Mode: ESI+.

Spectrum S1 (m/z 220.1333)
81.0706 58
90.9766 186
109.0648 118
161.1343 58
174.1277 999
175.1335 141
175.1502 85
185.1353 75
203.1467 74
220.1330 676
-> Ion C13H18NO2+, likely [M+H]+ of C13H17NO2; structure open. Estimated probability 0.99. Elutes at 249 s.
Peak assignments: 81.0706: C6H9+ (loss of C7H9NO2); 109.0648: C7H9O+ (loss of C6H9NO); 174.1277: C12H16N+ (loss of CH2O2); 220.1330: C13H18NO2+ precursor
Ranked candidates for C13H17NO2 [M+H]+: Pethidinic acid, CN1CCC(C(=O)O)(c2ccccc2)CC1 0.14; not listed 0.86

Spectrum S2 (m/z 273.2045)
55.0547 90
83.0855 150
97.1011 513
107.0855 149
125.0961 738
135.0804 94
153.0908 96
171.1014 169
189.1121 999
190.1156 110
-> Ion C15H29O4+, likely [M+H]+ of C15H28O4; structure open. Estimated probability 0.96. Elutes at 308 s.
Peak assignments: 55.0547: C4H7+; 83.0855: C6H11+ (loss of C9H18O4); 97.1011: C7H13+ (loss of C8H16O4); 107.0855: C8H11+ (loss of C7H18O4); 125.0961: C8H13O+ (loss of C7H16O3); 135.0804: C9H11O+ (loss of C6H18O3); 171.1014: C9H15O3+ (loss of C6H14O); 189.1121: C9H17O4+ (loss of C6H12)
Ranked candidates for C15H28O4 [M+H]+: dipropan-2-yl nonanedioate, CC(C)OC(=O)CCCCCCCC(=O)OC(C)C 0.22; not listed 0.78

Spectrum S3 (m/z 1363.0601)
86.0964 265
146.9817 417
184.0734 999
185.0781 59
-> Not annotated. Elutes at 360 s.

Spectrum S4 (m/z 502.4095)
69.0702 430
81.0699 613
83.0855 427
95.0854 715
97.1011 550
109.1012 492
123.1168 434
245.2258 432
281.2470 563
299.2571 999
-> Ion C28H56NO6+, likely [M+NH4]+ of C28H52O6; structure open. Estimated probability 0.97. Elutes at 327 s.
Peak assignments: 69.0702: C5H9+; 81.0699: C6H9+; 83.0855: C6H11+; 95.0854: C7H11+; 97.1011: C7H13+; 109.1012: C8H13+; 123.1168: C9H15+; 245.2258: C18H29+; 281.2470: C18H33O2+; 299.2571: C18H35O3+

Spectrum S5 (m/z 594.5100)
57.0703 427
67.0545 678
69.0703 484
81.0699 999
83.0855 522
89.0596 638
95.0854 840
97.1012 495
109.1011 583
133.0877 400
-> Composition C36H68NO5+; not identified further. Estimated probability 0.93. Elutes at 361 s.
Peak assignments: 57.0703: C4H9+; 67.0545: C5H7+; 69.0703: C5H9+; 81.0699: C6H9+; 83.0855: C6H11+; 95.0854: C7H11+; 97.1012: C7H13+; 109.1011: C8H13+

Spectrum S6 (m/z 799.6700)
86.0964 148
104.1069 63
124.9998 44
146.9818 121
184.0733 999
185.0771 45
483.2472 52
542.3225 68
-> Lipid SM 41:2;O2 (C46H91N2O6P, [M+H]+); chains and positions are not fixed. Estimated probability 0.96. Elutes at 299 s.
Peak assignments: 86.0964: C5H12N+; 104.1069: C5H14NO+; 124.9998: C2H6O4P+; 184.0733: C5H15NO4P+

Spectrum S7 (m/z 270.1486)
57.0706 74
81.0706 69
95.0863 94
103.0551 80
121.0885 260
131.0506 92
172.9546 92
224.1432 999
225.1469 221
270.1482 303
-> Ion C17H20NO2+, likely [M+H]+ of C17H19NO2; structure open. Class: Carboxylic acids and derivatives. Estimated probability 0.96. Elutes at 287 s.
Peak assignments: 57.0706: C4H9+; 81.0706: C6H9+ (loss of C11H11NO2); 95.0863: C7H11+ (loss of C10H9NO2); 103.0551: C8H7+ (loss of C9H13NO2); 121.0885: C8H11N+•; 224.1432: C16H18N+ (loss of CH2O2); 270.1482: C17H20NO2+ precursor

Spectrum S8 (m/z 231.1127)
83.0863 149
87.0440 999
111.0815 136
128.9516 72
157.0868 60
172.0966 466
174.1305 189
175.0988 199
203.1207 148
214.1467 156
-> Composition C13H15N2O2+; not identified further. Estimated probability 0.96. Elutes at 260 s.
Peak assignments: 83.0863: C6H11+ (loss of C7H4N2O2); 87.0440: C4H7O2+ (loss of C9H8N2); 175.0988: C11H13NO+•

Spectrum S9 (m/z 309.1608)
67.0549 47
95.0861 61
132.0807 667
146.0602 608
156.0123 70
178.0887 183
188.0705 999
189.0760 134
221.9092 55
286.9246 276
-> Ion formula probably C19H21N2O2+. Estimated probability 0.57. Elutes at 279 s.
Peak assignments: 67.0549: C5H7+; 95.0861: C7H11+; 132.0807: C9H10N+ (loss of C10H11NO2); 146.0602: C9H8NO+ (loss of C10H13NO); 188.0705: C11H10NO2+ (loss of C8H11N)

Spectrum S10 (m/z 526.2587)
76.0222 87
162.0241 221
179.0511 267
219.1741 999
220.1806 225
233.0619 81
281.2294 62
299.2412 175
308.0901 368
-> Ion C25H40N3O7S+, likely [M+H]+ of C25H39N3O7S; structure open. Estimated probability 0.94. Elutes at 221 s.
Peak assignments: 76.0222: C2H6NS+; 162.0241: C8H6N2S+•; 179.0511: C8H9N3S+•; 219.1741: C15H23O+; 220.1806: C13H22N3+; 281.2294: C18H33S+; 299.2412: C18H35OS+; 308.0901: C10H18N3O6S+
Ranked candidates for C25H39N3O7S [M+H]+: CC(C)(C)c1cc(CSCC(NC(=O)CCC(N)C(=O)O)C(=O)NCC(=O)O)cc(C(C)(C)C)c1O 0.30; not listed 0.70

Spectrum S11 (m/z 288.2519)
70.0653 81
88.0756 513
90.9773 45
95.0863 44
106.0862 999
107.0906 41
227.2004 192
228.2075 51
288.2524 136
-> Putatively Lauryl diethanolamide (C16H33NO3, [M+H]+): CCCCCCCCCCCC(=O)N(CCO)CCO Branching and double-bond position are not determined by this spectrum. Elutes at 289 s.
Peak assignments: 70.0653: C4H8N+; 88.0756: C4H10NO+; 95.0863: C7H11+ (loss of C9H23NO3); 106.0862: C4H12NO2+ (loss of C12H22O); 227.2004: C14H27O2+ (loss of C2H7NO); 288.2524: C16H34NO3+ precursor

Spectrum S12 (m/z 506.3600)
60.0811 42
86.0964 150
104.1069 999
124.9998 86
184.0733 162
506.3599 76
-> Lipid LPC O-18:2 (C26H52NO6P, [M+H]+); chains and positions are not fixed. Estimated probability 0.92. Elutes at 316 s.
Peak assignments: 60.0811: C3H10N+; 86.0964: C5H12N+; 104.1069: C5H14NO+; 124.9998: C2H6O4P+; 184.0733: C5H15NO4P+; 506.3599: C26H53NO6P+ precursor

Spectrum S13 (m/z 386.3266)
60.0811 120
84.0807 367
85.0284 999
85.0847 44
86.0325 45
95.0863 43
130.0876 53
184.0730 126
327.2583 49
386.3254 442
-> Composition C22H44NO4+; not identified further. Estimated probability 0.99. Elutes at 299 s.
Peak assignments: 60.0811: C3H10N+; 84.0807: C5H10N+; 85.0284: C4H5O2+; 95.0863: C7H11+; 386.3254: C22H44NO4+ precursor

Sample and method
Organism: Homo sapiens
MS platform: Q Exactive
Preparation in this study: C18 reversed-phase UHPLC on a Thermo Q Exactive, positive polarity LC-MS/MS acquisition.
Material: blood plasma
Method: C18 RP-UHPLC, positive mode, Q Exactive
Data set: ONR HumanStudy
Tags: Sleep
